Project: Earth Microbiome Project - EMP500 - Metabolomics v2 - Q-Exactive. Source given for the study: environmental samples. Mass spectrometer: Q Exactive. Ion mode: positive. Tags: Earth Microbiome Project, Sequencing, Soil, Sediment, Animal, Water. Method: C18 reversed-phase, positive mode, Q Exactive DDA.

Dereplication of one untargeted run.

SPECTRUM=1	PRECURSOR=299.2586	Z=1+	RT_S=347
• 55.0546 8 C4H7+
• 57.0340 22 C3H5O+
• 57.0703 52 C4H9+
• 67.0546 11 C5H7+
• 68.9451 2
• 69.0701 20 C5H9+
• 71.0858 34 C5H11+
• 81.0701 21 C6H9+
• 83.0857 20 C6H11+
• 85.0648 3 C5H9O+
• 85.1012 22 C6H13+
• 89.0597 4
• 95.0855 33 C7H11+
• 97.1013 13 C7H13+
• 100.1121 5
• 109.1011 20 C8H13+ (C10H22O3 lost)
• 111.1167 7 C8H15+ (C10H20O3 lost)
• 121.1009 2
• 123.1164 10 C9H15+ (C9H20O3 lost)
• 125.0962 2 C8H13O+ (C10H22O2 lost)
• 125.9788 2
• 137.1322 5 C10H17+ (C8H18O3 lost)
• 151.1481 3 C11H19+ (C7H16O3 lost)
• 193.9109 2
• 243.2313 7 C15H31O2+ (C3H4O lost)
• 253.1965 3
• 299.2578 100 C18H35O3+ precursor
//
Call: The ion is C18H35O3+. Likely class: Glycerolipids. Confidence 1.00.

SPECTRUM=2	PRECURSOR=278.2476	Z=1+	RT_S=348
• 67.0546 55 C5H7+
• 69.0701 22 C5H9+
• 71.0859 22 C5H11+
• 79.0545 45 C6H7+ (C12H25NO lost)
• 81.0700 87 C6H9+ (C12H23NO lost)
• 83.0857 21 C6H11+ (C12H21NO lost)
• 91.0543 20 C7H7+ (C11H25NO lost)
• 93.0699 72 C7H9+ (C11H23NO lost)
• 94.0732 26
• 95.0855 100 C7H11+ (C11H21NO lost)
• 105.0698 26 C8H9+ (C10H23NO lost)
• 107.0854 53 C8H11+ (C10H21NO lost)
• 108.0889 23
• 109.1012 59 C8H13+ (C10H19NO lost)
• 119.0854 22 C9H11+ (C9H21NO lost)
• 121.1012 54 C9H13+ (C9H19NO lost)
• 123.1167 31 C9H15+ (C9H17NO lost)
• 133.1011 27 C10H13+ (C8H19NO lost)
• 135.1170 39 C10H15+ (C8H17NO lost)
• 136.1202 26
• 137.1321 20 C10H17+ (C8H15NO lost)
• 145.1008 20 C11H13+ (C7H19NO lost)
• 149.1322 44 C11H17+ (C7H15NO lost)
• 163.1480 25 C12H19+ (C6H13NO lost)
• 243.2105 42 C18H27+ (H2O + NH3 lost)
• 260.2087 33
• 261.2212 77 C18H29O+ (NH3 lost)
• 278.2478 61 C18H32NO+ precursor
//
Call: The ion is C18H32NO+. Confidence 0.98.

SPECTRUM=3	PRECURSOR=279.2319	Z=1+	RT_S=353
• 55.0548 11 C4H7+
• 57.0704 27 C4H9+
• 67.0546 72 C5H7+
• 69.0702 22 C5H9+
• 71.0858 21 C5H11+
• 79.0543 15 C6H7+
• 81.0700 100 C6H9+ (C12H22O2 lost)
• 83.0857 15 C6H11+ (C12H20O2 lost)
• 85.1013 15 C6H13+ (C12H18O2 lost)
• 93.0699 25 C7H9+ (C11H22O2 lost)
• 95.0855 95 C7H11+ (C11H20O2 lost)
• 97.1012 12 C7H13+ (C11H18O2 lost)
• 99.0805 17 C6H11O+ (C12H20O lost)
• 107.0854 22 C8H11+ (C10H20O2 lost)
• 109.1012 60 C8H13+ (C10H18O2 lost)
• 113.0960 16 C7H13O+ (C11H18O lost)
• 119.0855 10 C9H11+ (C9H20O2 lost)
• 121.1011 33 C9H13+ (C9H18O2 lost)
• 123.1168 33 C9H15+ (C9H16O2 lost)
• 133.1009 14 C10H13+ (C8H18O2 lost)
• 135.1165 25 C10H15+ (C8H16O2 lost)
• 137.1325 14 C10H17+ (C8H14O2 lost)
• 141.1273 11 C9H17O+ (C9H14O lost)
• 147.1165 15 C11H15+ (C7H16O2 lost)
• 149.1325 12 C11H17+ (C7H14O2 lost)
• 173.1324 10
• 261.2213 22 C18H29O+ (H2O lost)
• 279.2318 99 C18H31O2+ precursor
//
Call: The ion is C18H31O2+. Confidence 1.00.

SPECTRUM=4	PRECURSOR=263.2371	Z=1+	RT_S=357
• 55.0547 9 C4H7+
• 57.0704 14 C4H9+
• 67.0546 50 C5H7+ (C13H24O lost)
• 69.0702 15 C5H9+ (C13H22O lost)
• 71.0858 13 C5H11+ (C13H20O lost)
• 81.0701 68 C6H9+ (C12H22O lost)
• 83.0857 12 C6H11+ (C12H20O lost)
• 91.0542 9 C7H7+ (C11H24O lost)
• 93.0700 23 C7H9+ (C11H22O lost)
• 95.0856 80 C7H11+ (C11H20O lost)
• 97.0649 9 C6H9O+ (C12H22 lost)
• 105.0699 15 C8H9+ (C10H22O lost)
• 107.0854 22 C8H11+ (C10H20O lost)
• 109.1013 44 C8H13+ (C10H18O lost)
• 119.0857 26 C9H11+ (C9H20O lost)
• 121.1011 30 C9H13+ (C9H18O lost)
• 123.1166 19 C9H15+ (C9H16O lost)
• 133.0647 30
• 133.1012 21 C10H13+ (C8H18O lost)
• 135.1166 22 C10H15+ (C8H16O lost)
• 137.1323 9 C10H17+ (C8H14O lost)
• 147.1163 22 C11H15+ (C7H16O lost)
• 149.1325 16 C11H17+ (C7H14O lost)
• 161.1320 21 C12H17+ (C6H14O lost)
• 163.1482 13 C12H19+ (C6H12O lost)
• 175.1481 13 C13H19+ (C5H12O lost)
• 245.2267 54 C18H29+ (H2O lost)
• 263.2370 100 C18H31O+ precursor
//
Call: The ion is C18H31O+. Confidence 1.00.

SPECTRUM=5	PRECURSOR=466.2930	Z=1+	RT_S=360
• 55.0546 4
• 57.0340 4 C3H5O+
• 57.0704 3
• 58.0656 3
• 62.0604 10 C2H8NO+
• 67.0546 5 C5H7+
• 69.0702 10 C5H9+
• 71.0860 2
• 81.0700 7 C6H9+
• 83.0857 5 C6H11+
• 95.0855 9 C7H11+
• 97.1011 7 C7H13+
• 107.0855 4 C8H11+
• 109.1012 4 C8H13+
• 111.1171 3
• 121.1012 6 C9H13+
• 123.1162 2
• 135.1168 4 C10H15+
• 149.1328 2
• 155.0103 3
• 251.2366 3
• 294.2780 4
• 325.2737 100 C20H37O3+ (C2H8NO4P lost)
//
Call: LPE 17:1, C22H44NO7P, [M+H]+; lysophosphatidylethanolamine by its class-specific fragments. The chain is known only by its carbons and double bonds.

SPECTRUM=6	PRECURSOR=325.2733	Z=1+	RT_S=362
• 55.0547 17 C4H7+
• 57.0339 13 C3H5O+
• 57.0704 16 C4H9+
• 67.0546 19 C5H7+
• 69.0702 44 C5H9+
• 71.0857 9 C5H11+
• 79.0545 15 C6H7+
• 81.0700 27 C6H9+
• 83.0856 29 C6H11+
• 85.0646 9 C5H9O+
• 93.0698 13 C7H9+
• 95.0852 35 C7H11+
• 97.0649 9 C6H9O+
• 97.1013 19 C7H13+
• 107.0857 20 C8H11+
• 109.1012 24 C8H13+
• 111.1166 9 C8H15+
• 121.1012 18 C9H13+
• 123.1164 12 C9H15+
• 135.1168 19 C10H15+ (C10H22O3 lost)
• 149.1327 10 C11H17+ (C9H20O3 lost)
• 163.1128 8
• 209.1172 19
• 237.1117 21
• 307.2618 12
• 325.2725 100 C20H37O3+ precursor
//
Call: The ion is C20H37O3+. Confidence 1.00.

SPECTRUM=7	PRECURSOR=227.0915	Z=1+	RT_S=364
• 55.0547 21 C4H7+ (C7H8O5 lost)
• 69.0338 10 C4H5O+ (C7H10O4 lost)
• 81.0336 41 C5H5O+ (C6H10O4 lost)
• 81.0701 6 C6H9+ (C5H6O5 lost)
• 81.8817 4
• 83.0492 100 C5H7O+ (C6H8O4 lost)
• 90.9766 62
• 95.8590 5
• 97.0286 7 C5H5O2+ (C6H10O3 lost)
• 101.0596 5 C5H9O2+ (C6H6O3 lost)
• 109.0287 10 C6H5O2+ (C5H10O3 lost)
• 127.0384 9 C6H7O3+ (C5H8O2 lost)
• 227.0904 37 C11H15O5+ precursor
//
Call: The ion is C11H15O5+. Confidence 1.00.

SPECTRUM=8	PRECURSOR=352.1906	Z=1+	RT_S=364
• 79.0545 6 C6H7+
• 84.0810 4
• 91.0542 100 C7H7+
• 105.0333 2
• 105.0698 3
• 107.0490 23 C7H7O+
• 117.0697 19 C9H9+
• 121.0647 3
• 130.0651 2
• 130.0863 4
• 131.0728 2
• 142.0860 3
• 145.0644 9 C10H9O+
• 193.1009 10 C15H13+ (C7H13NO3 lost)
• 200.1070 24 C13H14NO+ (C9H12O2 lost)
• 205.1011 49 C16H13+ (C6H13NO3 lost)
• 214.1225 4
• 215.1304 16 C14H17NO+•
• 216.1386 5 C14H18NO+ (C8H8O2 lost)
• 222.1282 6 C16H16N+ (C6H10O3 lost)
• 223.1117 4
• 232.1327 3
• 288.1741 5 C21H22N+ (CH2O2 + H2O lost)
• 306.1854 45 C21H24NO+ (CH2O2 lost)
• 334.1785 5
• 352.1906 56 C22H26NO3+ precursor
//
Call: The ion is C22H26NO3+. Confidence 0.99.
